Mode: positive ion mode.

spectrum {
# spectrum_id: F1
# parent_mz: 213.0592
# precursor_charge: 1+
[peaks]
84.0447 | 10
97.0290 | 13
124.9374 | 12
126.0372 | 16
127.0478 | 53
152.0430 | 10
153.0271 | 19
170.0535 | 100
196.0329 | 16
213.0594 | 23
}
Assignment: C5H10N4NaO4+; most likely C5H10N4O4 as [M+Na]+. No structure assigned. Class: Carboxylic acids and derivatives. Retention 1.1 min.
Annotated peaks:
- 84.0447 C4H6NO+
- 127.0478 C3H8N2NaO2+ loss of C2H2N2O2
- 152.0430 C4H7N3NaO2+ loss of CH3NO2
- 153.0271 C4H6N2NaO3+ loss of CH4N2O
- 170.0535 C4H9N3NaO3+ loss of HNCO
- 196.0329 C5H7N3NaO4+ loss of NH3
- 213.0594 C5H10N4NaO4+ precursor
Possible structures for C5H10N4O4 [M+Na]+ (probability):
- 2,3-bis(carbamoylamino)propanoic acid, NC(=O)NCC(NC(N)=O)C(=O)O (in silico), p=0.15
- NC(=O)N(CC(N)C(=O)O)C(N)=O (in silico), p=0.07
- other, p=0.78

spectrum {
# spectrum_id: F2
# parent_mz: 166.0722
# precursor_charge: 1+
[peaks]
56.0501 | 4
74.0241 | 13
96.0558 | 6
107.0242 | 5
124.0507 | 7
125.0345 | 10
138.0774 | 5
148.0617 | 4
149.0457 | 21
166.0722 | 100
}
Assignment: C6H8N5O+; most likely C6H7N5O as [M+H]+. No structure assigned. Retention 1.1 min.
Annotated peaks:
- 56.0501 C3H6N+
- 96.0558 C4H6N3+ loss of C2H2N2O
- 107.0242 C5H3N2O+ loss of CH5N3
- 124.0507 C5H6N3O+ loss of CH2N2
- 138.0774 C5H8N5+ loss of CO
- 148.0617 C6H6N5+ loss of H2O
- 149.0457 C6H5N4O+ loss of NH3
- 166.0722 C6H8N5O+ precursor

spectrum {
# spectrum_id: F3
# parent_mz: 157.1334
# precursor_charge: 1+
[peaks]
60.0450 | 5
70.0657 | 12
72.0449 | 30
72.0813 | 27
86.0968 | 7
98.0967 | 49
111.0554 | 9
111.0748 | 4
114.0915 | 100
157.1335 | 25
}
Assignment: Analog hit: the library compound | CCCC(=O)NCCCCNC(C)=O | [M+H]+ | delta -44.0262 | -C2H4O. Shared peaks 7, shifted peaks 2. Formula C8H16N2O, [M+H]+. The formula is firmer than the structure. Retention 1.1 min.
Annotated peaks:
- 60.0450 C2H6NO+ loss of C6H11N
- 70.0657 C4H8N+ loss of C4H9NO
- 72.0449 C3H6NO+ loss of C5H11N
- 72.0813 C4H10N+ loss of C4H7NO
- 86.0968 C5H12N+ loss of C3H5NO
- 98.0967 C6H12N+ loss of C2H5NO
- 114.0915 C6H12NO+ loss of C2H5N
- 157.1335 C8H17N2O+ precursor

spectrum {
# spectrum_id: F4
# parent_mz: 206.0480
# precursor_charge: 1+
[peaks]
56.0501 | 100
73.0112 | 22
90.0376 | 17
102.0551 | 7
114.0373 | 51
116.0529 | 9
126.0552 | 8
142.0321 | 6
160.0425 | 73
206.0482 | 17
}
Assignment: C7H12NO4S+; most likely C7H11NO4S as [M+H]+. No structure assigned. Class: Carboxylic acids and derivatives. Retention 1.1 min.
Annotated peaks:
- 56.0501 C3H6N+
- 73.0112 C3H5S+
- 90.0376 C3H8NS+
- 102.0551 C4H8NO2+
- 114.0373 C5H8NS+ loss of C2H4O4
- 116.0529 C5H10NS+ loss of C2H2O4
- 126.0552 C6H8NO2+ loss of CH4O2S
- 142.0321 C6H8NOS+ loss of CH2O2 + H2O
- 160.0425 C6H10NO2S+ loss of CH2O2
- 206.0482 C7H12NO4S+ precursor
Possible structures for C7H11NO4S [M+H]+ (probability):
- CC1(C(=O)O)NC(C(=O)O)CCS1 (in silico), p=0.16
- 1,4-thiazepane-3,5-dicarboxylic acid, O=C(O)C1CCSCC(C(=O)O)N1, p=0.16
- 2-ethyl-1,3-thiazolidine-2,4-dicarboxylic acid, CCC1(C(=O)O)NC(C(=O)O)CS1, p=0.04
- other, p=0.64

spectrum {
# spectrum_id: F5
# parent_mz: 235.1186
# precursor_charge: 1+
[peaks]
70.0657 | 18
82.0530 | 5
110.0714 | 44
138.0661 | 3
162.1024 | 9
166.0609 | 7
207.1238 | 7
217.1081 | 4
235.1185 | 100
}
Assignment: Composition C11H15N4O2+; not identified further. Retention 1.2 min.
Annotated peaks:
- 70.0657 C4H8N+
- 110.0714 C5H8N3+
- 138.0661 C6H8N3O+ loss of C5H7NO
- 162.1024 C9H12N3+ loss of C2H3NO2
- 166.0609 C7H8N3O2+ loss of C4H7N
- 207.1238 C10H15N4O+ loss of CO
- 217.1081 C11H13N4O+ loss of H2O
- 235.1185 C11H15N4O2+ precursor

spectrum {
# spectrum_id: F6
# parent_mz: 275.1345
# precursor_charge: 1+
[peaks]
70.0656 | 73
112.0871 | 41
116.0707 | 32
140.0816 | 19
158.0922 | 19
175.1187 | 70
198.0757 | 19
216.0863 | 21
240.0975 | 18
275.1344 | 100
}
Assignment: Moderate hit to 5-carbamimidamido-2-(3-carboxypropanoylamino)pentanoic acid, C(CC(=O)NC(CCCNC(=N)N)C(=O)O)C(=O)O; C10H18N4O5 as [M+H]+. The formula is firmer than the structure. Compound class: Organic acids and derivatives / Carboxylic acids and derivatives. Retention 1.2 min.
Annotated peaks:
- 70.0656 C4H8N+
- 112.0871 C5H10N3+
- 116.0707 C5H10NO2+
- 140.0816 C6H10N3O+
- 158.0922 C6H12N3O2+
- 175.1187 C6H15N4O2+
- 198.0757 C9H12NO4+ loss of CH7N3O
- 216.0863 C9H14NO5+ loss of CH5N3
- 240.0975 C10H14N3O4+ loss of H2O + NH3
- 275.1344 C10H19N4O5+ precursor

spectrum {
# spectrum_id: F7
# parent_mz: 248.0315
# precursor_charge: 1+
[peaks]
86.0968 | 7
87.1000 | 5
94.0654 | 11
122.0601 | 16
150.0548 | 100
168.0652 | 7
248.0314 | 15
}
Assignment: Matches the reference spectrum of Pyridoxal 5'-phosphate. Formula C8H10NO6P, ion [M+H]+, structure Cc1ncc(COP(=O)(O)O)c(C=O)c1O. Belongs to Pyridines and derivatives. Retention 1.2 min.
Annotated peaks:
- 94.0654 C6H8N+
- 122.0601 C7H8NO+
- 150.0548 C8H8NO2+ (*Cc1cnc(C)c(O)c1C=O)
- 168.0652 C8H10NO3+ (*OCc1cnc(C)c(O)c1C=O)
- 248.0314 C8H11NO6P+ precursor

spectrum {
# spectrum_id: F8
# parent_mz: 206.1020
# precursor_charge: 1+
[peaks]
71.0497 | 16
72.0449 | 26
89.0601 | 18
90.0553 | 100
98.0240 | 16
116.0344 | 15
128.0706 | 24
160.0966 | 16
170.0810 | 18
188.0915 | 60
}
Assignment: C8H16NO5+; most likely C8H15NO5 as [M+H]+. No structure assigned. Class: Carboxylic acids and derivatives. Retention 1.2 min.
Annotated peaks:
- 71.0497 C4H7O+
- 72.0449 C3H6NO+
- 89.0601 C4H9O2+
- 90.0553 C3H8NO2+
- 98.0240 C4H4NO2+
- 116.0344 C4H6NO3+ loss of C4H10O2
- 128.0706 C6H10NO2+ loss of C2H6O3
- 160.0966 C7H14NO3+ loss of CH2O2
- 170.0810 C8H12NO3+ loss of 2 H2O
- 188.0915 C8H14NO4+ loss of H2O
Possible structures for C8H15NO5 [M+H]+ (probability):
- 3-[(2,3-dihydroxy-3-methylbutanoyl)amino]propanoic acid, CC(C)(O)C(O)C(=O)NCCC(=O)O, p=0.12
- 3-[(2,4-dihydroxy-3-methylbutanoyl)amino]propanoic acid, CC(CO)C(O)C(=O)NCCC(=O)O, p=0.05
- other, p=0.83

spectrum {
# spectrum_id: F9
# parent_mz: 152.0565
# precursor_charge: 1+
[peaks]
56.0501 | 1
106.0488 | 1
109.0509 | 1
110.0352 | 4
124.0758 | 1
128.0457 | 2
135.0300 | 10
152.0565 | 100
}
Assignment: Composition C5H6N5O+; not identified further. Class: Imidazopyrimidines. Retention 1.2 min.
Annotated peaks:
- 56.0501 C3H6N+ loss of C2N4O
- 109.0509 C4H5N4+ loss of HNCO
- 110.0352 C4H4N3O+ loss of CH2N2
- 135.0300 C5H3N4O+ loss of NH3
- 152.0565 C5H6N5O+ precursor

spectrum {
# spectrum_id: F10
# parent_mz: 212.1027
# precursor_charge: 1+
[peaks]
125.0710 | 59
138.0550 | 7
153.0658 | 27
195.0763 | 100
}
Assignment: Composition C9H14N3O3+; not identified further. Retention 1.2 min.
Annotated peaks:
- 125.0710 C6H9N2O+ loss of C3H5NO2
- 138.0550 C7H8NO2+ loss of C2H6N2O
- 153.0658 C7H9N2O2+ loss of C2H5NO
- 195.0763 C9H11N2O3+ loss of NH3

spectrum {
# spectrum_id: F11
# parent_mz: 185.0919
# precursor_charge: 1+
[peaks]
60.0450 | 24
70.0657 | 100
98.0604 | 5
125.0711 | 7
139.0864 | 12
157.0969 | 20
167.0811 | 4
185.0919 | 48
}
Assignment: Composition C8H13N2O3+; not identified further. Class: Carboxylic acids and derivatives. Retention 1.2 min.
Annotated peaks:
- 60.0450 C2H6NO+
- 70.0657 C4H8N+
- 98.0604 C5H8NO+ loss of C3H5NO2
- 125.0711 C6H9N2O+ loss of C2H4O2
- 139.0864 C7H11N2O+ loss of CH2O2
- 157.0969 C7H13N2O2+ loss of CO
- 167.0811 C8H11N2O2+ loss of H2O
- 185.0919 C8H13N2O3+ precursor
Possible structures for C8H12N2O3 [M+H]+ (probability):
- O=C1NC(CO)C(=O)N2CCCC12, p=0.47
- other, p=0.53

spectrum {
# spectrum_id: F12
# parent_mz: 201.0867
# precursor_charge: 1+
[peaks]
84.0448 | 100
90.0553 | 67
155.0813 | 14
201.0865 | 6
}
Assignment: Composition C8H13N2O4+; not identified further. Class: Carboxylic acids and derivatives. Retention 1.2 min.
Annotated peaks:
- 84.0448 C4H6NO+
- 90.0553 C3H8NO2+
- 155.0813 C7H11N2O2+ loss of CH2O2
- 201.0865 C8H13N2O4+ precursor

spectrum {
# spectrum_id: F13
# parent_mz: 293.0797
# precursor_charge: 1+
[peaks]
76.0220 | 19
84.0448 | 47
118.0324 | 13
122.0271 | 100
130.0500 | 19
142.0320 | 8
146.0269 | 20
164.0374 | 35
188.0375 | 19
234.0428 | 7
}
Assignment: C10H17N2O6S+; most likely C10H16N2O6S as [M+H]+. No structure assigned. Class: Carboxylic acids and derivatives. Retention 1.3 min.
Annotated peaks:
- 76.0220 C2H6NS+
- 84.0448 C4H6NO+
- 118.0324 C4H8NOS+
- 122.0271 C3H8NO2S+
- 130.0500 C5H8NO3+
- 142.0320 C6H8NOS+
- 146.0269 C5H8NO2S+
- 164.0374 C5H10NO3S+
- 188.0375 C7H10NO3S+
- 234.0428 C8H12NO5S+ loss of C2H5NO
Possible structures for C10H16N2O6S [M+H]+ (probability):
- CC(=O)N(C(=O)CCC(N)C(=O)O)C(CS)C(=O)O, p=0.21
- CC(=O)SCC(NC(=O)CCC(N)C(=O)O)C(=O)O, p=0.04
- CC(=O)NC(CSC(=O)CCC(N)C(=O)O)C(=O)O (in silico), p=0.03
- CC(=O)NC(CCC(=O)NC(CS)C(=O)O)C(=O)O (in silico), p=0.03
- other, p=0.69

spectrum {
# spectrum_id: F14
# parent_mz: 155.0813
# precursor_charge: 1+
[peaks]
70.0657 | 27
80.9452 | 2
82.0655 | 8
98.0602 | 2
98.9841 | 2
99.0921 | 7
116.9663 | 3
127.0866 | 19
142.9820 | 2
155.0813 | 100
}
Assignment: Composition C7H11N2O2+; not identified further. Class: Carboxylic acids and derivatives. Possibly formed in the source. Retention 1.3 min.
Annotated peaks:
- 70.0657 C4H8N+ loss of C3H3NO2
- 82.0655 C5H8N+ loss of C2H3NO2
- 98.0602 C5H8NO+ loss of C2H3NO
- 99.0921 C5H11N2+ loss of C2O2
- 127.0866 C6H11N2O+ loss of CO
- 155.0813 C7H11N2O2+ precursor

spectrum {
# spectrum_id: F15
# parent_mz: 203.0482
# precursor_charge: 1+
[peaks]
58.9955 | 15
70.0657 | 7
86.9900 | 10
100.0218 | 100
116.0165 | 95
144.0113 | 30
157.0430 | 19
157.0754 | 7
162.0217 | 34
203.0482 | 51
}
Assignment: Composition C7H11N2O3S+; not identified further. Class: Carboxylic acids and derivatives. Retention 1.3 min.
Annotated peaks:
- 58.9955 C2H3S+
- 70.0657 C4H8N+
- 86.9900 C3H3OS+
- 100.0218 C4H6NS+
- 116.0165 C4H6NOS+ loss of C3H5NO2
- 144.0113 C5H6NO2S+ loss of C2H5NO
- 157.0430 C6H9N2OS+ loss of CH2O2
- 162.0217 C5H8NO3S+ loss of C2H3N
- 203.0482 C7H11N2O3S+ precursor

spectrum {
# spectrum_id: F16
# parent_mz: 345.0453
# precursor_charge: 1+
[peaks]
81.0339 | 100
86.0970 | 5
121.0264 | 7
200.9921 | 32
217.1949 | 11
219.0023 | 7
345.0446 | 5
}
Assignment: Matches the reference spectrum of Thymidine 5'-monophosphate. Formula C10H15N2O8P, ion [M+Na]+, structure Cc1cn(C2CC(O)C(COP(=O)(O)O)O2)c(=O)[nH]c1=O. Retention 1.3 min.
Annotated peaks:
- 81.0339 C5H5O+
- 121.0264 C5H6NaO2+
- 200.9921 C5H7NaO5P+
- 345.0446 C10H15N2NaO8P+ precursor

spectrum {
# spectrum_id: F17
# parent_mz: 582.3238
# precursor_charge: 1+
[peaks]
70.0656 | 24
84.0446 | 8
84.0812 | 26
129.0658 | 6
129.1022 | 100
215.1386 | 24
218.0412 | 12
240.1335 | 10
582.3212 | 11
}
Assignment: Composition C26H44N7O8+; not identified further. Class: Polypeptides. Retention 1.3 min.
Annotated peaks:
- 70.0656 C4H8N+
- 84.0446 C4H6NO+
- 84.0812 C5H10N+
- 129.0658 C5H9N2O2+
- 129.1022 C6H13N2O+
- 215.1386 C10H19N2O3+
- 218.0412 C6H8N3O6+
- 240.1335 C11H18N3O3+
- 582.3212 C26H44N7O8+ precursor

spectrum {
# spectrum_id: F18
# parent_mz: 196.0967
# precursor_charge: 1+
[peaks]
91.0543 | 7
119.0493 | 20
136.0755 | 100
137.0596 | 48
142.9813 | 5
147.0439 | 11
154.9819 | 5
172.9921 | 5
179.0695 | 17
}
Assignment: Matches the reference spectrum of Tyrosine methyl ester. Formula C10H13NO3, ion [M+H]+, structure COC(=O)C(N)Cc1ccc(O)cc1. No standard was run, so an isomer is possible. Class: Organic acids and derivatives / Carboxylic acids and derivatives. Retention 1.4 min.
Annotated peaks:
- 91.0543 C7H7+ benzyl/tropylium
- 119.0493 C8H7O+ loss of C2H7NO2
- 136.0755 C8H10NO+ tyrosine immonium
- 137.0596 C8H9O2+ loss of C2H5NO
- 147.0439 C9H7O2+ loss of CH7NO
- 179.0695 C10H11O3+ loss of NH3

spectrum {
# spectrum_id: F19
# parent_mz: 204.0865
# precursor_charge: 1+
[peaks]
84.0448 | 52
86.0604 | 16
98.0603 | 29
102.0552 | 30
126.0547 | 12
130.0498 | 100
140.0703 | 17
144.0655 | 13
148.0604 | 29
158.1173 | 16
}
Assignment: Composition C8H14NO5+; not identified further. Class: Carboxylic acids and derivatives. Retention 1.4 min.
Annotated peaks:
- 84.0448 C4H6NO+
- 86.0604 C4H8NO+
- 98.0603 C5H8NO+
- 102.0552 C4H8NO2+
- 126.0547 C6H8NO2+ loss of C2H6O3
- 130.0498 C5H8NO3+ loss of C3H6O2
- 140.0703 C7H10NO2+ loss of CH2O2 + H2O
- 144.0655 C6H10NO3+ loss of C2H4O2
- 148.0604 C5H10NO4+ loss of C3H4O

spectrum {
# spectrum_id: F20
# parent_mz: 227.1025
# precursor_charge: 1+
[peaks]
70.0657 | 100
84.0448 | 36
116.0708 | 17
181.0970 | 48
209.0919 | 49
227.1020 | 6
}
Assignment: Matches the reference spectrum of PyroGlu-Pro. Formula C10H14N2O4, ion [M+H]+, structure O=C1CCC(C(=O)N2CCCC2C(=O)O)N1. Belongs to Carboxylic acids and derivatives. Retention 1.7 min.
Annotated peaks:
- 70.0657 C4H8N+ pyrrolinium (proline/pyrrolidine immonium)
- 84.0448 C4H6NO+ (*C1CCC(=O)N1)
- 116.0708 C5H10NO2+
- 181.0970 C9H13N2O2+ loss of CH2O2
- 209.0919 C10H13N2O3+ loss of H2O
- 227.1020 C10H15N2O4+ precursor

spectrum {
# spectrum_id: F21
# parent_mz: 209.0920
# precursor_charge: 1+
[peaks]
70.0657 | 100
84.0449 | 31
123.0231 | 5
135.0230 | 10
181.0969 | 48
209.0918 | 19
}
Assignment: Composition C10H13N2O3+; not identified further. Retention 1.7 min.
Annotated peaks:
- 70.0657 C4H8N+
- 84.0449 C4H6NO+
- 181.0969 C9H13N2O2+ loss of CO
- 209.0918 C10H13N2O3+ precursor
Possible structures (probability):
- 1,7-diazatricyclo[7.3.0.03,7]dodecane-2,6,8-trione, O=C1C2CCC(=O)N2C(=O)C2CCCN12 as [M+H]+, p=0.21
- Cyclo(Pro-Glu), O=C(O)CCC1NC(=O)C2CCCN2C1=O as [M+H-H2O]+, p=0.10
- PyroGlu-Pro, O=C1CCC(C(=O)N2CCCC2C(=O)O)N1 as [M+H-H2O]+, p=0.06
- other, p=0.63

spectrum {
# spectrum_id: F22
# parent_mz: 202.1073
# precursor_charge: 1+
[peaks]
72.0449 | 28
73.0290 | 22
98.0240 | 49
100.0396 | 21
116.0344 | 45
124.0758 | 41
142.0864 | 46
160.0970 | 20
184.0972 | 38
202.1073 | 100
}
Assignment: Composition C9H16NO4+; not identified further. Retention 1.8 min.
Annotated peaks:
- 72.0449 C3H6NO+
- 73.0290 C3H5O2+
- 98.0240 C4H4NO2+
- 100.0396 C4H6NO2+
- 116.0344 C4H6NO3+ loss of C5H10O
- 124.0758 C7H10NO+ loss of C2H6O3
- 142.0864 C7H12NO2+ loss of C2H4O2
- 160.0970 C7H14NO3+ loss of C2H2O
- 184.0972 C9H14NO3+ loss of H2O
- 202.1073 C9H16NO4+ precursor

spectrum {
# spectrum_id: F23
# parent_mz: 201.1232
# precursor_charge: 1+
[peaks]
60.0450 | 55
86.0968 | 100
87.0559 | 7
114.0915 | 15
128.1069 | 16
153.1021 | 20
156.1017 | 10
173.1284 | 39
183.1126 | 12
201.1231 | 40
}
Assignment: C9H17N2O3+; most likely C9H16N2O3 as [M+H]+. No structure assigned. Retention 1.8 min.
Annotated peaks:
- 60.0450 C2H6NO+
- 86.0968 C5H12N+
- 87.0559 C3H7N2O+
- 114.0915 C6H12NO+ loss of C3H5NO2
- 128.1069 C7H14NO+ loss of C2H3NO2
- 153.1021 C8H13N2O+ loss of CH4O2
- 156.1017 C8H14NO2+ loss of CH3NO
- 173.1284 C8H17N2O2+ loss of CO
- 183.1126 C9H15N2O2+ loss of H2O
- 201.1231 C9H17N2O3+ precursor
Possible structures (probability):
- CC(C)CC1N=C(O)C(CO)N=C1O as [M+H]+, p=0.30
- Cyclo-(Ile-Ser), CCC(C)C1NC(=O)C(CO)NC1=O as [M+H]+, p=0.14
- Serylleucine, CC(C)CC(NC(=O)C(N)CO)C(=O)O as [M+H-H2O]+, p=0.05
- other, p=0.51

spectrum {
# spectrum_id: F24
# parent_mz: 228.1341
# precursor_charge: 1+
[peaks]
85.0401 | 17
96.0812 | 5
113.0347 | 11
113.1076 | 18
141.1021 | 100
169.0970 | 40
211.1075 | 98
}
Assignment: C10H18N3O3+; most likely C10H17N3O3 as [M+H]+. No structure assigned. Retention 1.9 min.
Annotated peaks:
- 85.0401 C3H5N2O+
- 96.0812 C6H10N+
- 113.0347 C4H5N2O2+
- 113.1076 C6H13N2+
- 141.1021 C7H13N2O+ loss of C3H5NO2
- 169.0970 C8H13N2O2+ loss of C2H5NO
- 211.1075 C10H15N2O3+ loss of NH3
Possible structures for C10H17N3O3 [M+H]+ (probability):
- Cordycedipeptide A, CCC(C)C1NC(=O)C(CC(N)=O)NC1=O, p=0.39
- CC(C)CC1NC(=O)C(CC(N)=O)NC1=O, p=0.20
- other, p=0.41

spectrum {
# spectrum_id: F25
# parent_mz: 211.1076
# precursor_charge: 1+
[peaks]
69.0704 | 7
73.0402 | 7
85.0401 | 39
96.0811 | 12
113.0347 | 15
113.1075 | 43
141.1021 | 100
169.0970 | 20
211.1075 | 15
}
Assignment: Composition C10H15N2O3+; not identified further. Class: Carboxylic acids and derivatives. Retention 1.9 min.
Annotated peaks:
- 69.0704 C5H9+
- 73.0402 C2H5N2O+
- 85.0401 C3H5N2O+
- 96.0811 C6H10N+
- 113.0347 C4H5N2O2+ loss of C6H10O
- 113.1075 C6H13N2+ loss of C4H2O3
- 141.1021 C7H13N2O+ loss of C3H2O2
- 169.0970 C8H13N2O2+ loss of C2H2O
- 211.1075 C10H15N2O3+ precursor

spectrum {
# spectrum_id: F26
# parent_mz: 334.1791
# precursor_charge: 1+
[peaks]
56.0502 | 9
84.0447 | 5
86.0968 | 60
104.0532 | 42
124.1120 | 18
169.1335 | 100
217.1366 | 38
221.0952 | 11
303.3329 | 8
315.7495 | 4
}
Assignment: C14H28N3O4S+; most likely C14H27N3O4S as [M+H]+. No structure assigned. Retention 1.9 min.
Annotated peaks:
- 56.0502 C3H6N+
- 84.0447 C4H6NO+
- 86.0968 C5H12N+
- 104.0532 C4H10NS+
- 124.1120 C8H14N+
- 169.1335 C9H17N2O+
- 217.1366 C10H21N2OS+
- 221.0952 C8H17N2O3S+
Possible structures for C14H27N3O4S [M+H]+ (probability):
- Leu-Met-Ala, CSCCC(NC(=O)C(N)CC(C)C)C(=O)NC(C)C(=O)O, p=0.10
- other, p=0.90

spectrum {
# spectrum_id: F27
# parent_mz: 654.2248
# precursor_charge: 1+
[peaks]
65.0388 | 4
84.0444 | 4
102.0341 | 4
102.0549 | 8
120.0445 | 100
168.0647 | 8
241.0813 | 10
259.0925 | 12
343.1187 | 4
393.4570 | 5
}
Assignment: C27H36N5O14+; most likely C27H35N5O14 as [M+H]+. No structure assigned. Class: Carboxylic acids and derivatives. Retention 1.9 min.
Annotated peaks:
- 65.0388 C5H5+
- 84.0444 C4H6NO+
- 102.0341 C7H4N+
- 102.0549 C4H8NO2+
- 120.0445 C7H6NO+
- 241.0813 C10H13N2O5+
- 259.0925 C10H15N2O6+
Possible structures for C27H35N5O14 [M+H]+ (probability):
- Nc1ccc(C(=O)NC(CCC(=O)NC(CCC(=O)NC(CCC(=O)NC(CCC(=O)O)C(=O)O)C(=O)O)C(=O)O)C(=O)O)cc1 (in silico), p=0.22
- other, p=0.78

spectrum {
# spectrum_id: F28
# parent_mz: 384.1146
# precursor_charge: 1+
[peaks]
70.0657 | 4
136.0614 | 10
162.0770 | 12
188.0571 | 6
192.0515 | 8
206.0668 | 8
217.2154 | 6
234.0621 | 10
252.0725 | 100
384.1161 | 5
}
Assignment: Neutral formula C14H17N5O8 ([M+H]+); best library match S-N6-succinyladenosine, SMILES O=C(O)CC(Nc1ncnc2c1ncn2C1OC(CO)C(O)C1O)C(=O)O. Class: Purine nucleosides. Retention 1.9 min.
Annotated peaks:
- 188.0571 C8H6N5O+
- 192.0515 C7H6N5O2+
- 234.0621 C9H8N5O3+
- 252.0725 C9H10N5O4+ (*n1cnc2c(NC(CC(=O)O)C(=O)O)ncnc21)
- 384.1161 C14H18N5O8+ precursor

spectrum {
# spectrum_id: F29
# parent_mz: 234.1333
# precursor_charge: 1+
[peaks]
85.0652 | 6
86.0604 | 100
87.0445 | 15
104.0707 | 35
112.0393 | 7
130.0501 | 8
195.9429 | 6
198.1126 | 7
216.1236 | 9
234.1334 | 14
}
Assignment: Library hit: Hopantenic acid; C10H19NO5; [M+H]+; CC(C)(CO)C(O)C(=O)NCCCC(=O)O. Retention 2.3 min.
Annotated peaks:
- 85.0652 C5H9O+
- 86.0604 C4H8NO+
- 87.0445 C4H7O2+ (*CCCC(=O)O)
- 104.0707 C4H10NO2+ (*NCCCC(=O)O)
- 112.0393 C5H6NO2+
- 130.0501 C5H8NO3+ (*C(=O)NCCCC(=O)O)
- 198.1126 C10H16NO3+ loss of 2 H2O
- 216.1236 C10H18NO4+ loss of H2O
- 234.1334 C10H20NO5+ precursor

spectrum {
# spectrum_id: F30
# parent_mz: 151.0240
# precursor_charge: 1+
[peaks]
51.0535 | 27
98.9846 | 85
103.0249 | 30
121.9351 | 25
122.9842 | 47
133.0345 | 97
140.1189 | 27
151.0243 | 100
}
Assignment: No annotation. Retention 2.4 min.

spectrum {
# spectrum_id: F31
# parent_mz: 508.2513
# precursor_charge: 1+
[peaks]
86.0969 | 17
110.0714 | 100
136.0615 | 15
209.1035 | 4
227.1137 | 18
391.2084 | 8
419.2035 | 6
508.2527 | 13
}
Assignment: C22H34N7O7+; most likely C22H33N7O7 as [M+H]+. No structure assigned. Class: Polypeptides. Retention 2.4 min.
Annotated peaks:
- 86.0969 C5H12N+
- 110.0714 C5H8N3+
- 209.1035 C9H13N4O2+
- 227.1137 C9H15N4O3+
- 391.2084 C18H27N6O4+
- 419.2035 C19H27N6O5+ loss of C3H7NO2
- 508.2527 C22H34N7O7+ precursor
Possible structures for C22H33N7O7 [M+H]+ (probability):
- CCC(C)C(NC(=O)CNC(=O)C1CCC(=O)N1)C(=O)NC(Cc1cnc[nH]1)C(=O)NC(C)C(=O)O (in silico), p=0.21
- other, p=0.79

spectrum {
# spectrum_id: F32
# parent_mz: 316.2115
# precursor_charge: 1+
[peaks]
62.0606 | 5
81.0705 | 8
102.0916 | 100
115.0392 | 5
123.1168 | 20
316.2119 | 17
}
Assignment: C16H30NO5+; most likely C16H29NO5 as [M+H]+. No structure assigned. Class: Fatty Acyls. Retention 2.6 min.
Annotated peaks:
- 62.0606 C2H8NO+
- 81.0705 C6H9+
- 102.0916 C5H12NO+
- 115.0392 C5H7O3+
- 123.1168 C9H15+
- 316.2119 C16H30NO5+ precursor
Possible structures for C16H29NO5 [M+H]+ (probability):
- COC(=O)CCC(=O)OCCN1C(C)(C)CC(O)CC1(C)C, p=0.11
- CC1(C)CC(OC(=O)CCCC(=O)O)CC(C)(C)N1CCO (in silico), p=0.03
- COC(=O)CCC(=O)OC1CC(C)(C)N(CCO)C(C)(C)C1 (in silico), p=0.03
- other, p=0.83

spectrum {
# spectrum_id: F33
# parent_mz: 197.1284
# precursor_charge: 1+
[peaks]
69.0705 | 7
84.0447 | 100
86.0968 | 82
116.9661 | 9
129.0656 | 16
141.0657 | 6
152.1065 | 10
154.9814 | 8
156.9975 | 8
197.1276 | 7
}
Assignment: Composition C10H17N2O2+; not identified further. Class: Carboxylic acids and derivatives. Retention 2.6 min.
Annotated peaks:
- 69.0705 C5H9+
- 84.0447 C4H6NO+
- 86.0968 C5H12N+
- 129.0656 C5H9N2O2+ loss of C5H8
- 141.0657 C6H9N2O2+ loss of C4H8
- 152.1065 C9H14NO+ loss of CH3NO
- 197.1276 C10H17N2O2+ precursor
Possible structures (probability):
- N-(2-hydroxy-3-methylbutyl)-5-oxopyrrolidine-2-carboxamide, CC(C)C(O)CNC(=O)C1CCC(=O)N1 as [M+H-H2O]+, p=0.06
- Fasoracetam, O=C1CCC(C(=O)N2CCCCC2)N1 as [M+H]+, p=0.06
- N-(3-hydroxypentyl)-5-oxopyrrolidine-2-carboxamide, CCC(O)CCNC(=O)C1CCC(=O)N1 as [M+H-H2O]+, p=0.03
- other, p=0.85

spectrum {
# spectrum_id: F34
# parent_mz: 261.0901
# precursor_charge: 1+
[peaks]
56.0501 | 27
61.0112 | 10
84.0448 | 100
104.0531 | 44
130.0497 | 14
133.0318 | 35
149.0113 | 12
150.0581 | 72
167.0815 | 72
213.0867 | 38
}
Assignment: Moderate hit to PyroGlu-Met, CSCCC(NC(=O)C1CCC(=O)N1)C(=O)O; C10H16N2O4S as [M+H]+. The formula is firmer than the structure. Belongs to Organic acids and derivatives > Carboxylic acids and derivatives. Retention 2.7 min.
Annotated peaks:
- 84.0448 C4H6NO+
- 104.0531 C4H10NS+
- 130.0497 C5H8NO3+
- 133.0318 C5H9O2S+
- 150.0581 C5H12NO2S+
- 167.0815 C8H11N2O2+ loss of C2H6O2S
- 213.0867 C9H13N2O4+ loss of CH4S

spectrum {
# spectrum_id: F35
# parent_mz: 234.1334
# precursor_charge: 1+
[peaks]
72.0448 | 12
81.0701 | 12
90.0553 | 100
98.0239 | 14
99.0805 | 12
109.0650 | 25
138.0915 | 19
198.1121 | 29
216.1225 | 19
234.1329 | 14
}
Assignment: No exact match. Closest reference: pantothenic acid, CC(C)(CO)C(O)C(=O)NCCC(=O)O ([M+H]+ 220.1179), shifted by +14.0157 (+CH2). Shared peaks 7, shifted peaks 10. Formula C10H19NO5, [M+H]+. Likely change: one more CH2 (methylated form or homolog). The formula is firmer than the structure. Retention 2.8 min.
Annotated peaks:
- 72.0448 C3H6NO+
- 81.0701 C6H9+
- 90.0553 C3H8NO2+
- 98.0239 C4H4NO2+
- 99.0805 C6H11O+
- 109.0650 C7H9O+
- 138.0915 C8H12NO+ loss of C2H8O4
- 198.1121 C10H16NO3+ loss of 2 H2O
- 216.1225 C10H18NO4+ loss of H2O
- 234.1329 C10H20NO5+ precursor

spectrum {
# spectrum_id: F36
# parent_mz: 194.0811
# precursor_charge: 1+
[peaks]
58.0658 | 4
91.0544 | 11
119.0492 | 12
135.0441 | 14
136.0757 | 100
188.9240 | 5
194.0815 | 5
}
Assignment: Composition C10H12NO3+; not identified further. Retention 2.9 min.
Annotated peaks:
- 58.0658 C3H8N+
- 91.0544 C7H7+
- 119.0492 C8H7O+ loss of C2H5NO2
- 135.0441 C8H7O2+ loss of C2H5NO
- 136.0757 C8H10NO+ loss of C2H2O2
- 194.0815 C10H12NO3+ precursor
Possible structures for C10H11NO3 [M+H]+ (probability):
- O=C(CO)NC=Cc1ccc(O)cc1 (in silico), p=0.13
- other, p=0.87

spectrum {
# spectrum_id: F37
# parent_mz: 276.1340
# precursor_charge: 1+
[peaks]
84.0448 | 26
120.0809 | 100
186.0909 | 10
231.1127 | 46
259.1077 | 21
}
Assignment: Composition C14H18N3O3+; not identified further. Class: Carboxylic acids and derivatives. Retention 2.9 min.
Annotated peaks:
- 84.0448 C4H6NO+
- 120.0809 C8H10N+
- 186.0909 C12H12NO+ loss of C2H6N2O2
- 231.1127 C13H15N2O2+ loss of CH3NO
- 259.1077 C14H15N2O3+ loss of NH3
Possible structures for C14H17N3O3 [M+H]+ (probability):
- Cyclo(S-Phe-S-Gln), NC(=O)CCC1NC(=O)C(Cc2ccccc2)NC1=O, p=0.30
- other, p=0.70

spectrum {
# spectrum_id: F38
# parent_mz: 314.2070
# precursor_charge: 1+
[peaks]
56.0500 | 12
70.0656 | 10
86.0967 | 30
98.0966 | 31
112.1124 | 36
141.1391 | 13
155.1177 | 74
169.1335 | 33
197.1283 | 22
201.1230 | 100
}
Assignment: Composition C15H28N3O4+; not identified further. Class: Carboxylic acids and derivatives. Retention 3.3 min.
Annotated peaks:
- 56.0500 C3H6N+
- 70.0656 C4H8N+
- 86.0967 C5H12N+
- 98.0966 C6H12N+
- 112.1124 C7H14N+
- 141.1391 C8H17N2+
- 155.1177 C8H15N2O+
- 169.1335 C9H17N2O+
- 197.1283 C10H17N2O2+
- 201.1230 C9H17N2O3+

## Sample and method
Organism or sample type: Escherichia coli
Mass spectrometer: Q Exactive HF
Preparation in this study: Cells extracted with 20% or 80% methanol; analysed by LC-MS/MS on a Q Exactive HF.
Extract: 80% methanol
Genotype: wild type
Strain: BW25113
Title: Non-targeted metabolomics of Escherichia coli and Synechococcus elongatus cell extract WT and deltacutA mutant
